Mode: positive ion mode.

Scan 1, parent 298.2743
[81.0698,10.1] <C6H9+> / [85.1032,7.2] / [89.0591,8.2] / [95.0863,6.4] <C7H11+> / [103.0780,8.9] / [109.1031,3.0] / [115.0765,4.2] / [123.1153,3.0] / [149.1322,3.7] / [163.1455,3.7] / [221.2268,5.3] <C16H29+ loss of C2H7NO2> / [228.2328,3.9] / [231.1037,3.0] / [239.1938,3.0] / [239.2363,40.8] <C16H31O+ loss of C2H5NO> / [240.2407,12.1] / [257.2477,100.0] <C16H33O2+ loss of C2H3N> / [258.2514,21.2] / [275.2607,39.2] / [276.2649,15.4] / [296.2888,4.0] / [298.2741,4.8] <C18H36NO2+ (precursor)>
-> Ion formula C18H36NO2+; adduct and structure open. RT = 10.1 min

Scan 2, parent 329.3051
[81.0698,13.8] <C6H9+> / [83.0858,11.1] <C6H11+> / [97.0645,5.5] <C6H9O+> / [97.1012,17.0] <C7H13+> / [107.0843,5.4] / [109.1003,5.5] <C8H13+> / [121.1014,11.5] <C9H13+> / [123.1148,5.8] / [125.1312,3.5] / [135.1185,25.8] / [137.1332,3.5] / [139.1126,6.5] <C9H15O+ loss of C11H26O2> / [149.1350,9.2] / [153.1649,3.3] / [177.1306,3.3] / [247.2047,3.5] / [247.2416,29.5] <C18H31+ loss of C2H10O3> / [248.2480,11.5] / [265.2523,30.8] <C18H33O+ loss of C2H8O2> / [311.2944,100.0] <C20H39O2+ loss of H2O> / [312.2989,20.0] / [313.3107,3.9]
-> Likely formula C20H40O3 ([M+H]+, ion C20H41O3+). Class: Fatty Acyls. RT = 10.1 min.
Structure candidates for C20H40O3 [M+H]+, most likely first: ethyl 12-hydroxyoctadecanoate, CCCCCCC(O)CCCCCCCCCCC(=O)OCC: 0.09 | ethyl 10-hydroxyoctadecanoate, CCCCCCCCC(O)CCCCCCCCC(=O)OCC: 0.07 | ethyl 9-hydroxyoctadecanoate, CCCCCCCCCC(O)CCCCCCCC(=O)OCC: 0.06 | none of these: 0.78

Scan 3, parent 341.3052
[75.0479,23.3] / [79.0556,13.2] / [81.0709,39.1] <C6H9+> / [83.0863,34.6] <C6H11+> / [85.1028,13.9] / [95.0857,100.0] <C7H11+> / [97.1003,71.8] <C7H13+> / [109.1025,52.6] / [111.1163,45.5] <C8H15+> / [123.1175,21.1] <C9H15+> / [125.1321,16.2] <C9H17+> / [137.1306,41.4] / [139.1500,19.2] / [151.1502,16.9] / [165.1663,21.4] / [181.1946,13.2] <C13H25+ loss of C8H16O3> / [249.2609,72.6] / [250.2566,13.9] / [267.2398,19.5] / [267.2687,81.2] <C18H35O+ loss of C3H6O2> / [271.2429,13.5] <C20H31+ loss of CH10O3> / [341.3050,41.4] <C21H41O3+ (precursor)>
-> Ion formula C21H41O3+; adduct and structure open. RT = 10.1 min

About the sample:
Species: Mus musculus
Acquired on: Bruker impact HD (Q-TOF)
Sample metadata: material: cecum; time: embryonic day 17.5
Study: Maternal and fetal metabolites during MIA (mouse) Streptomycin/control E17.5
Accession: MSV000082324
